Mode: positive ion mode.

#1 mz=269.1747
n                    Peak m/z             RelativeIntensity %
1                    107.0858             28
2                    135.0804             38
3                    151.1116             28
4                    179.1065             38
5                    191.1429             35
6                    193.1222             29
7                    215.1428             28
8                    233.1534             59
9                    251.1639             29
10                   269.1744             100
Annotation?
C15H25O4+; most likely C15H24O4 as [M+H]+. No structure assigned. RT 135 s.
Possible structures for C15H24O4 [M+H]+ (probability): Deoxydihydro-artemisinin, CC1CCC2C(C)C(O)OC3OC4(C)CCC1C32O4: 0.10; CC1CCC2C(C)COC3OC4(C)CCC1C32OO4: 0.03; not listed: 0.87
Peak assignments: 107.0858 C8H11+; 135.0804 C9H11O+; 151.1116 C10H15O+; 179.1065 C11H15O2+ loss of C4H10O2; 191.1429 C13H19O+ loss of C2H6O3; 193.1222 C12H17O2+ loss of C3H8O2; 215.1428 C15H19O+ loss of 3 H2O; 233.1534 C15H21O2+ loss of 2 H2O; 251.1639 C15H23O3+ loss of H2O; 269.1744 C15H25O4+ (precursor)

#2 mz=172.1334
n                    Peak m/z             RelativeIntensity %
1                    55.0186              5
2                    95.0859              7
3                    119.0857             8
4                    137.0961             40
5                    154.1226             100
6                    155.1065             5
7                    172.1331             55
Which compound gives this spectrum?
Neutral formula C9H17NO2 ([M+H]+); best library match gabapentin, SMILES NCC1(CC(=O)O)CCCCC1. RT 147 s.
Peak assignments: 55.0186 C3H3O+; 95.0859 C7H11+ loss of C2H7NO2; 119.0857 C9H11+ loss of 2 H2O + NH3; 137.0961 C9H13O+ loss of H2O + NH3; 154.1226 C9H16NO+ loss of H2O; 155.1065 C9H15O2+ loss of NH3; 172.1331 C9H18NO2+ (precursor)

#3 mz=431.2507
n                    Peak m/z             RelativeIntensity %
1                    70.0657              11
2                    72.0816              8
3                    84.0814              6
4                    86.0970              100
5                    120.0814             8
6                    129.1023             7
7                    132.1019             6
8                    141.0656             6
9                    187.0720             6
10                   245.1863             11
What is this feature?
C19H35N4O7+; most likely C19H34N4O7 as [M+H]+. No structure assigned. RT 158 s.
Peak assignments: 70.0657 C4H8N+; 72.0816 C4H10N+; 84.0814 C5H10N+; 86.0970 C5H12N+; 120.0814 C8H10N+; 129.1023 C6H13N2O+; 132.1019 C6H14NO2+; 141.0656 C6H9N2O2+; 187.0720 C7H11N2O4+; 245.1863 C12H25N2O3+

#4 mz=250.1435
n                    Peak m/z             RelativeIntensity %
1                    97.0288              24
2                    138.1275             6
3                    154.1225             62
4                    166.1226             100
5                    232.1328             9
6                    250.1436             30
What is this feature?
The ion is C14H20NO3+. RT 160 s.
Peak assignments: 97.0288 C5H5O2+; 138.1275 C9H16N+; 154.1225 C9H16NO+ loss of C5H4O2; 166.1226 C10H16NO+ loss of C4H4O2; 232.1328 C14H18NO2+ loss of H2O; 250.1436 C14H20NO3+ (precursor)

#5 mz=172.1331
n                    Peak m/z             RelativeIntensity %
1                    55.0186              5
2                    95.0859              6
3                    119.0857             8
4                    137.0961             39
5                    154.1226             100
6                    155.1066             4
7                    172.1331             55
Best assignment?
[M+H]+, C9H17NO2, NCC1(CC(=O)O)CCCCC1, gabapentin [level 2]. RT 163 s.
Peak assignments: 55.0186 C3H3O+; 95.0859 C7H11+ loss of C2H7NO2; 119.0857 C9H11+ loss of 2 H2O + NH3; 137.0961 C9H13O+ loss of H2O + NH3; 154.1226 C9H16NO+ loss of H2O; 155.1066 C9H15O2+ loss of NH3; 172.1331 C9H18NO2+ (precursor)

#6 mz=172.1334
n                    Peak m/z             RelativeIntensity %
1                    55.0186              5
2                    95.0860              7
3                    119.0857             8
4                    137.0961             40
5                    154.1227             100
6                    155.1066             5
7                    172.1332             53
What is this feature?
Neutral formula C9H17NO2 ([M+H]+); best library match gabapentin, SMILES NCC1(CC(=O)O)CCCCC1. A positional isomer or stereoisomer could give the same spectrum. RT 179 s.
Peak assignments: 55.0186 C3H3O+; 95.0860 C7H11+ loss of C2H7NO2; 119.0857 C9H11+ loss of 2 H2O + NH3; 137.0961 C9H13O+ loss of H2O + NH3; 154.1227 C9H16NO+ loss of H2O; 155.1066 C9H15O2+ loss of NH3; 172.1332 C9H18NO2+ (precursor)

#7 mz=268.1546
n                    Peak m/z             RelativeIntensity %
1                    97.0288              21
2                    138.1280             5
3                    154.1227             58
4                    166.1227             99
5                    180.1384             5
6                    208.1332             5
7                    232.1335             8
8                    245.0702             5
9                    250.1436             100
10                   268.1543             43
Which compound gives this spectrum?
C14H22NO4+; most likely C14H21NO4 as [M+H]+. No structure assigned. RT 182 s.
Peak assignments: 97.0288 C5H5O2+; 138.1280 C9H16N+; 154.1227 C9H16NO+; 166.1227 C10H16NO+; 180.1384 C11H18NO+ loss of C3H4O3; 208.1332 C12H18NO2+ loss of C2H4O2; 232.1335 C14H18NO2+ loss of 2 H2O; 250.1436 C14H20NO3+ loss of H2O; 268.1543 C14H22NO4+ (precursor)

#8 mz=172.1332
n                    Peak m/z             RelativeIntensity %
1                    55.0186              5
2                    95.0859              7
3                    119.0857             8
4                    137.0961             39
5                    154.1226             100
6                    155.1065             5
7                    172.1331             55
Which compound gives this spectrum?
[M+H]+, C9H17NO2, NCC1(CC(=O)O)CCCCC1, gabapentin [level 2] Isomers are not excluded. RT 194 s.
Peak assignments: 55.0186 C3H3O+; 95.0859 C7H11+ loss of C2H7NO2; 119.0857 C9H11+ loss of 2 H2O + NH3; 137.0961 C9H13O+ loss of H2O + NH3; 154.1226 C9H16NO+ loss of H2O; 155.1065 C9H15O2+ loss of NH3; 172.1331 C9H18NO2+ (precursor)

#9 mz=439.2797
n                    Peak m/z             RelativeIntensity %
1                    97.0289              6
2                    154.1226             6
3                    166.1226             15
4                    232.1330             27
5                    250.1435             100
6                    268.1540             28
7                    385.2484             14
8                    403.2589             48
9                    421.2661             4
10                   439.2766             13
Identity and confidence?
Best formula C23H38N2O6 as [M+H]+; not identified further. RT 207 s.
Peak assignments: 97.0289 C5H5O2+; 154.1226 C9H16NO+; 166.1226 C10H16NO+; 232.1330 C14H18NO2+; 250.1435 C14H20NO3+; 268.1540 C14H22NO4+; 385.2484 C23H33N2O3+ loss of 3 H2O; 403.2589 C23H35N2O4+ loss of 2 H2O; 439.2766 C23H39N2O6+ (precursor)

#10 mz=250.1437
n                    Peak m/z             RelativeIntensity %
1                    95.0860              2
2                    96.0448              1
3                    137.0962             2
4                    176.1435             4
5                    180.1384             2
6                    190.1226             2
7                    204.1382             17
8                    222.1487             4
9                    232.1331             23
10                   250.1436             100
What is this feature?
The ion is C14H20NO3+. May be an in-source fragment of scan 9. RT 209 s.
Peak assignments: 95.0860 C7H11+; 96.0448 C5H6NO+; 137.0962 C9H13O+; 176.1435 C12H18N+ loss of C2H2O3; 180.1384 C11H18NO+ loss of C3H2O2; 190.1226 C12H16NO+ loss of C2H4O2; 204.1382 C13H18NO+ loss of CH2O2; 222.1487 C13H20NO2+ loss of CO; 232.1331 C14H18NO2+ loss of H2O; 250.1436 C14H20NO3+ (precursor)

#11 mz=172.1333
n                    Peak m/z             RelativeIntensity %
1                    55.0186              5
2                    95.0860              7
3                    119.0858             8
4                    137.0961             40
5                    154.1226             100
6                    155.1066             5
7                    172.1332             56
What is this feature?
C9H17NO2, seen as [M+H]+. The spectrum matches gabapentin, NCC1(CC(=O)O)CCCCC1 (MSI level 2). RT 211 s.
Peak assignments: 55.0186 C3H3O+; 95.0860 C7H11+ loss of C2H7NO2; 119.0858 C9H11+ loss of 2 H2O + NH3; 137.0961 C9H13O+ loss of H2O + NH3; 154.1226 C9H16NO+ loss of H2O; 155.1066 C9H15O2+ loss of NH3; 172.1332 C9H18NO2+ (precursor)

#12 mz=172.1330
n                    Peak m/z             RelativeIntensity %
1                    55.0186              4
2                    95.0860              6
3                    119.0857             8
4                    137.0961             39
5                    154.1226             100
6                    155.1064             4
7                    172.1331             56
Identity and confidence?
Neutral formula C9H17NO2 ([M+H]+); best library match gabapentin, SMILES NCC1(CC(=O)O)CCCCC1. Regioisomers cannot be ruled out by MS2. RT 227 s.
Peak assignments: 55.0186 C3H3O+; 95.0860 C7H11+ loss of C2H7NO2; 119.0857 C9H11+ loss of 2 H2O + NH3; 137.0961 C9H13O+ loss of H2O + NH3; 154.1226 C9H16NO+ loss of H2O; 155.1064 C9H15O2+ loss of NH3; 172.1331 C9H18NO2+ (precursor)

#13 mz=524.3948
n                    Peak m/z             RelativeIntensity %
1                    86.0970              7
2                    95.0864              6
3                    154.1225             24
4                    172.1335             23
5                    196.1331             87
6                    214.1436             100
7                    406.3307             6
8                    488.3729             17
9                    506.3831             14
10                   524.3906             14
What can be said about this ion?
The ion is C30H54NO6+. RT 243 s.
Peak assignments: 86.0970 C5H12N+; 95.0864 C7H11+; 154.1225 C9H16NO+; 172.1335 C9H18NO2+; 196.1331 C11H18NO2+; 214.1436 C11H20NO3+; 406.3307 C25H44NO3+; 488.3729 C30H50NO4+ loss of 2 H2O; 506.3831 C30H52NO5+ loss of H2O; 524.3906 C30H54NO6+ (precursor)

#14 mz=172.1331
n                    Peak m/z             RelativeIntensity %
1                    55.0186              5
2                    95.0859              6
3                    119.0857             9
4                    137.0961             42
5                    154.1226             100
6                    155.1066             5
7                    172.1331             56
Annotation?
[M+H]+, C9H17NO2, NCC1(CC(=O)O)CCCCC1, gabapentin [level 2] Co-elutes with scan 13, which gives this ion as a fragment: possibly formed in the source. RT 243 s.
Peak assignments: 55.0186 C3H3O+; 95.0859 C7H11+ loss of C2H7NO2; 119.0857 C9H11+ loss of 2 H2O + NH3; 137.0961 C9H13O+ loss of H2O + NH3; 154.1226 C9H16NO+ loss of H2O; 155.1066 C9H15O2+ loss of NH3; 172.1331 C9H18NO2+ (precursor)

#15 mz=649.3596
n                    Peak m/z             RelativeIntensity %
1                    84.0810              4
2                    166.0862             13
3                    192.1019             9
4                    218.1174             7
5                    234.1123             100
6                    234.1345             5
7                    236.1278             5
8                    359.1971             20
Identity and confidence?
Not annotated. RT 248 s.

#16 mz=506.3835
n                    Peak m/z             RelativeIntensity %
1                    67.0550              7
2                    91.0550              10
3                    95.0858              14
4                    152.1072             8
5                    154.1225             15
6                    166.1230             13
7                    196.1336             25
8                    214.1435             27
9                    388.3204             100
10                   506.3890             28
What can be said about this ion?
Tentative composition C30H52NO5+. RT 256 s.
Peak assignments: 67.0550 C5H7+; 91.0550 C7H7+; 95.0858 C7H11+; 152.1072 C9H14NO+; 154.1225 C9H16NO+; 166.1230 C10H16NO+; 196.1336 C11H18NO2+; 214.1435 C11H20NO3+; 388.3204 C25H42NO2+; 506.3890 C30H52NO5+ (precursor)

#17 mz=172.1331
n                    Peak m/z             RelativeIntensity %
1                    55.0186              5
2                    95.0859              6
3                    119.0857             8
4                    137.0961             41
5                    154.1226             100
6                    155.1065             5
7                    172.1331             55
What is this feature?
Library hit: gabapentin; C9H17NO2; [M+H]+; NCC1(CC(=O)O)CCCCC1. RT 259 s.
Peak assignments: 55.0186 C3H3O+; 95.0859 C7H11+ loss of C2H7NO2; 119.0857 C9H11+ loss of 2 H2O + NH3; 137.0961 C9H13O+ loss of H2O + NH3; 154.1226 C9H16NO+ loss of H2O; 155.1065 C9H15O2+ loss of NH3; 172.1331 C9H18NO2+ (precursor)

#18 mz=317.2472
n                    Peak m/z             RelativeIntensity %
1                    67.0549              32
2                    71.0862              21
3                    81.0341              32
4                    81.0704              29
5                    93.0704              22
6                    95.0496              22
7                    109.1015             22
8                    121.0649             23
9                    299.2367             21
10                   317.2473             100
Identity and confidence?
The ion is C21H33O2+. RT 263 s.
Peak assignments: 67.0549 C5H7+; 71.0862 C5H11+; 81.0341 C5H5O+; 81.0704 C6H9+; 93.0704 C7H9+; 95.0496 C6H7O+; 109.1015 C8H13+; 121.0649 C8H9O+; 299.2367 C21H31O+ loss of H2O; 317.2473 C21H33O2+ (precursor)

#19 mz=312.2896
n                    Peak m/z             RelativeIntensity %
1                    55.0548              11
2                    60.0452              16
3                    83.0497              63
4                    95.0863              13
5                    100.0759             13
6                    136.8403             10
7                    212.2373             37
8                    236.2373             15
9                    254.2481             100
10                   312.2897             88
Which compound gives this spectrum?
The ion is C19H38NO2+. RT 266 s.
Peak assignments: 55.0548 C4H7+; 60.0452 C2H6NO+; 83.0497 C5H7O+; 95.0863 C7H11+; 100.0759 C5H10NO+; 212.2373 C14H30N+; 236.2373 C16H30N+ loss of C3H8O2; 254.2481 C16H32NO+ loss of C3H6O; 312.2897 C19H38NO2+ (precursor)

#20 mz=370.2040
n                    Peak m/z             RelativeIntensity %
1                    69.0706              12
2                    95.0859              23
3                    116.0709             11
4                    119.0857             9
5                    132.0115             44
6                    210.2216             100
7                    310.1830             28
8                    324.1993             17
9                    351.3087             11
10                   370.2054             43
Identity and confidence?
Tentative composition C19H32NO4S+. RT 267 s.
Peak assignments: 69.0706 C5H9+; 95.0859 C7H11+; 116.0709 C5H10NO2+; 119.0857 C9H11+; 132.0115 C4H6NO2S+; 210.2216 C14H28N+; 310.1830 C17H28NO2S+ loss of C2H4O2; 324.1993 C18H30NO2S+ loss of CH2O2; 370.2054 C19H32NO4S+ (precursor)

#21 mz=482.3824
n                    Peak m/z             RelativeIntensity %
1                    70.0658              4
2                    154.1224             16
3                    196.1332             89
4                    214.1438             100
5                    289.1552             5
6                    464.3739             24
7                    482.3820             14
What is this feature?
Ion C28H52NO5+; neutral C28H51NO5, RDBE 4; structure open. RT 273 s.
Peak assignments: 70.0658 C4H8N+; 154.1224 C9H16NO+; 196.1332 C11H18NO2+; 214.1438 C11H20NO3+; 464.3739 C28H50NO4+ loss of H2O; 482.3820 C28H52NO5+ (precursor)

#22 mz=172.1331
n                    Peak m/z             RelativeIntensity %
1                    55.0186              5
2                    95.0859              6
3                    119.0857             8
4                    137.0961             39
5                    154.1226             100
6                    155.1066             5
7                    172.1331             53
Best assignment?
Level 2: gabapentin | C9H17NO2 | [M+H]+ | NCC1(CC(=O)O)CCCCC1 A positional isomer or stereoisomer could give the same spectrum. RT 275 s.
Peak assignments: 55.0186 C3H3O+; 95.0859 C7H11+ loss of C2H7NO2; 119.0857 C9H11+ loss of 2 H2O + NH3; 137.0961 C9H13O+ loss of H2O + NH3; 154.1226 C9H16NO+ loss of H2O; 155.1066 C9H15O2+ loss of NH3; 172.1331 C9H18NO2+ (precursor)

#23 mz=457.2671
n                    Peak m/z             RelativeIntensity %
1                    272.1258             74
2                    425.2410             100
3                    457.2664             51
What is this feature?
Not annotated. RT 275 s.

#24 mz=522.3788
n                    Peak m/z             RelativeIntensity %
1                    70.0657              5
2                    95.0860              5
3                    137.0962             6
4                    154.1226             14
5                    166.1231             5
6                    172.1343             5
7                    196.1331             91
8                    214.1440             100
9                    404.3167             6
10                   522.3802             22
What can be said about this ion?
The ion is best explained as C30H52NO6+. RT 277 s.
Peak assignments: 70.0657 C4H8N+; 95.0860 C7H11+; 137.0962 C9H13O+; 154.1226 C9H16NO+; 166.1231 C10H16NO+; 172.1343 C9H18NO2+; 196.1331 C11H18NO2+; 214.1440 C11H20NO3+; 404.3167 C25H42NO3+; 522.3802 C30H52NO6+ (precursor)

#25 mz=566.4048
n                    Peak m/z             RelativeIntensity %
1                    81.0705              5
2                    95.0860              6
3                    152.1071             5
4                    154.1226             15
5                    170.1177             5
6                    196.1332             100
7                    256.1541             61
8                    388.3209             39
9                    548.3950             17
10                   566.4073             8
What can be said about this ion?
C32H56NO7+; most likely C32H55NO7 as [M+H]+. No structure assigned. RT 278 s.
Peak assignments: 81.0705 C6H9+; 95.0860 C7H11+; 152.1071 C9H14NO+; 154.1226 C9H16NO+; 170.1177 C9H16NO2+; 196.1332 C11H18NO2+; 256.1541 C13H22NO4+; 388.3209 C25H42NO2+; 548.3950 C32H54NO6+ loss of H2O; 566.4073 C32H56NO7+ (precursor)

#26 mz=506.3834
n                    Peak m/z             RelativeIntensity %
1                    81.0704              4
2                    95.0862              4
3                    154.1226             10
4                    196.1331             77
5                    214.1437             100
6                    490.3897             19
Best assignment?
Tentative composition C30H52NO5+. RT 279 s.
Possible structures (probability): CC(CCC(=O)NCCCCCC(=O)O)C1CCC2C3C(O)CC4CC(O)CCC4(C)C3CCC12C as [M+H]+: 0.08; leucinodeoxycholic acid, CC(C)CC(NC(=O)CCC(C)C1CCC2C3CCC4CC(O)CCC4(C)C3CC(O)C12C)C(=O)O as [M+H]+: 0.06; Asiatic Acid, CC1CCC2(C(=O)O)CCC3(C)C(=CCC4C5(C)CC(O)C(O)C(C)(CO)C5CCC43C)C2C1C as [M+NH4]+: 0.05; COC(=O)C(NC(=O)CCC(C)C1CCC2C3C(O)CC4CC(O)CCC4(C)C3CCC12C)C(C)C as [M+H]+: 0.05; not listed: 0.76
Peak assignments: 81.0704 C6H9+; 95.0862 C7H11+; 154.1226 C9H16NO+; 196.1331 C11H18NO2+; 214.1437 C11H20NO3+

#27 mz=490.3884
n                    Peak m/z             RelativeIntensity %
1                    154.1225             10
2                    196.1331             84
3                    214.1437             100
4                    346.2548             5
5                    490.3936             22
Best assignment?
The ion is C30H52NO4+. RT 286 s.
Peak assignments: 154.1225 C9H16NO+; 196.1331 C11H18NO2+; 214.1437 C11H20NO3+; 490.3936 C30H52NO4+ (precursor)

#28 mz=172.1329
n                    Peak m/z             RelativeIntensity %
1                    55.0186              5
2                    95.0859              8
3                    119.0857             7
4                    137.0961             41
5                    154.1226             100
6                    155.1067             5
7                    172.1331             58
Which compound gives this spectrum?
Neutral formula C9H17NO2 ([M+H]+); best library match gabapentin, SMILES C1CCC(CN)(CC(=O)O)CC1. RT 290 s.
Peak assignments: 55.0186 C3H3O+; 95.0859 C7H11+ loss of C2H7NO2; 119.0857 C9H11+ loss of 2 H2O + NH3; 137.0961 C9H13O+ loss of H2O + NH3; 154.1226 C9H16NO+ loss of H2O; 155.1067 C9H15O2+ loss of NH3; 172.1331 C9H18NO2+ (precursor)

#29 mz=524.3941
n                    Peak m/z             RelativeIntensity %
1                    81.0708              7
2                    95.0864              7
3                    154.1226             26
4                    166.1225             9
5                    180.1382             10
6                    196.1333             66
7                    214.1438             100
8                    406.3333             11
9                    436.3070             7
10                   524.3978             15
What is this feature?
The ion is C30H54NO6+. RT 293 s.
Peak assignments: 81.0708 C6H9+; 95.0864 C7H11+; 154.1226 C9H16NO+; 166.1225 C10H16NO+; 180.1382 C11H18NO+; 196.1333 C11H18NO2+; 214.1438 C11H20NO3+; 406.3333 C25H44NO3+; 436.3070 C25H42NO5+ loss of C5H12O; 524.3978 C30H54NO6+ (precursor)

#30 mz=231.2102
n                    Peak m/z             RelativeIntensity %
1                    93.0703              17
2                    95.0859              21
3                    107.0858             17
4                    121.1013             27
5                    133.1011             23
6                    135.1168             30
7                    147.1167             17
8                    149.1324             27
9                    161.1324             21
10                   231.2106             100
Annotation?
The ion is C17H27+. RT 299 s.
Peak assignments: 93.0703 C7H9+; 95.0859 C7H11+; 107.0858 C8H11+; 121.1013 C9H13+; 133.1011 C10H13+ loss of C7H14; 135.1168 C10H15+ loss of C7H12; 147.1167 C11H15+ loss of C6H12; 149.1324 C11H17+ loss of C6H10; 161.1324 C12H17+ loss of C5H10; 231.2106 C17H27+ (precursor)

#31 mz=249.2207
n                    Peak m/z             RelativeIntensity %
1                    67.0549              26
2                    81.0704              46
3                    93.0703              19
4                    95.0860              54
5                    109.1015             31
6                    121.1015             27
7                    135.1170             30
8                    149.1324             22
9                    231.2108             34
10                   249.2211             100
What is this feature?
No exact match. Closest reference: FA 16:1 ([M+H-H2O]+ 237.2213), shifted by +12.0000 (+C). Ion formula C17H29O+. The formula is firmer than the structure. RT 300 s.
Peak assignments: 67.0549 C5H7+; 81.0704 C6H9+; 93.0703 C7H9+; 95.0860 C7H11+; 109.1015 C8H13+; 121.1015 C9H13+; 135.1170 C10H15+; 149.1324 C11H17+; 231.2108 C17H27+ loss of H2O; 249.2211 C17H29O+ (precursor)

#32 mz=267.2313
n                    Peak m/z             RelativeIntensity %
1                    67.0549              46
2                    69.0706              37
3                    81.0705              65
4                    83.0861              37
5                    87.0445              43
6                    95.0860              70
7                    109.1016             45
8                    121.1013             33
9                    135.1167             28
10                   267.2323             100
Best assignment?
The ion is C17H31O2+. RT 300 s.
Peak assignments: 67.0549 C5H7+; 69.0706 C5H9+; 81.0705 C6H9+; 83.0861 C6H11+; 87.0445 C4H7O2+; 95.0860 C7H11+; 109.1016 C8H13+; 121.1013 C9H13+; 135.1167 C10H15+; 267.2323 C17H31O2+ (precursor)

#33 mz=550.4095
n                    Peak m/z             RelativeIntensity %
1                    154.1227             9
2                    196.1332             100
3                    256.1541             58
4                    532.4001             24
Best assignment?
The ion is C32H56NO6+. RT 303 s.
Peak assignments: 154.1227 C9H16NO+; 196.1332 C11H18NO2+; 256.1541 C13H22NO4+; 532.4001 C32H54NO5+ loss of H2O

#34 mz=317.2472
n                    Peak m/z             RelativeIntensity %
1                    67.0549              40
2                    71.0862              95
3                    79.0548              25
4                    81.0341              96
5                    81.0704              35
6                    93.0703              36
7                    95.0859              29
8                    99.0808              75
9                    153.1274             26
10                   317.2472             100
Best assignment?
The ion is C21H33O2+. RT 303 s.
Possible structures for C21H32O2 [M+H]+ (probability): CCCCCC(=O)C=CC=CCCCCCCCc1ccco1 (in silico): 0.11; not listed: 0.89
Peak assignments: 67.0549 C5H7+; 71.0862 C5H11+; 79.0548 C6H7+; 81.0341 C5H5O+; 81.0704 C6H9+; 93.0703 C7H9+; 95.0859 C7H11+; 99.0808 C6H11O+; 153.1274 C10H17O+; 317.2472 C21H33O2+ (precursor)

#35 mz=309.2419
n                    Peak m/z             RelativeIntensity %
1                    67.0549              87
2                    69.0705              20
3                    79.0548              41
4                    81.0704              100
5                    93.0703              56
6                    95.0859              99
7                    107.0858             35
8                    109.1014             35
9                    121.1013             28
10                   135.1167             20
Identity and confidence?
The ion is C19H33O3+. RT 305 s.
Peak assignments: 67.0549 C5H7+; 69.0705 C5H9+; 79.0548 C6H7+; 81.0704 C6H9+; 93.0703 C7H9+; 95.0859 C7H11+; 107.0858 C8H11+; 109.1014 C8H13+; 121.1013 C9H13+; 135.1167 C10H15+

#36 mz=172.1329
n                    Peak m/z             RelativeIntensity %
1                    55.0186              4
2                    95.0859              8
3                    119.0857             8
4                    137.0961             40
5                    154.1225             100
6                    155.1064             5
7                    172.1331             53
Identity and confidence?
Level 2: gabapentin | C9H17NO2 | [M+H]+ | C1CCCC(CN)(CC(=O)O)C1 A positional isomer or stereoisomer could give the same spectrum. RT 307 s.
Peak assignments: 55.0186 C3H3O+; 95.0859 C7H11+ loss of C2H7NO2; 119.0857 C9H11+ loss of 2 H2O + NH3; 137.0961 C9H13O+ loss of H2O + NH3; 154.1225 C9H16NO+ loss of H2O; 155.1064 C9H15O2+ loss of NH3; 172.1331 C9H18NO2+ (precursor)

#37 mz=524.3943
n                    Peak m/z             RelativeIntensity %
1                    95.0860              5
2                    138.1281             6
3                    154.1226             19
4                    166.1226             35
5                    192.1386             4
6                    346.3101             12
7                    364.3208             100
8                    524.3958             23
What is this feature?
The ion is C30H54NO6+. RT 310 s.
Peak assignments: 95.0860 C7H11+; 138.1281 C9H16N+; 154.1226 C9H16NO+; 166.1226 C10H16NO+; 192.1386 C12H18NO+; 346.3101 C23H40NO+; 364.3208 C23H42NO2+; 524.3958 C30H54NO6+ (precursor)

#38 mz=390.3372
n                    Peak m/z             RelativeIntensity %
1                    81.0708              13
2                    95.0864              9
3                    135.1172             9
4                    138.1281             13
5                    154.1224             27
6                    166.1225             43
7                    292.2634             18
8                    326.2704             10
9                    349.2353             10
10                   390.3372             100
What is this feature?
The ion is C25H44NO2+. RT 317 s.
Peak assignments: 81.0708 C6H9+; 95.0864 C7H11+; 135.1172 C10H15+; 138.1281 C9H16N+; 154.1224 C9H16NO+; 166.1225 C10H16NO+; 292.2634 C19H34NO+ loss of C6H10O; 390.3372 C25H44NO2+ (precursor)

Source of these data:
Organism or sample type: Homo sapiens
MS platform: Q Exactive
Time: visit T3
Method: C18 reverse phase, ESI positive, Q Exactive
Clinical group: rheumatoid arthritis
Material: feces
Extract: methanol-water (1:1)
Treatment: anti-inflammatory diet
Dataset: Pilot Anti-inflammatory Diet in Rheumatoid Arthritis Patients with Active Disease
Tags: rheumatoid arthritis, diet
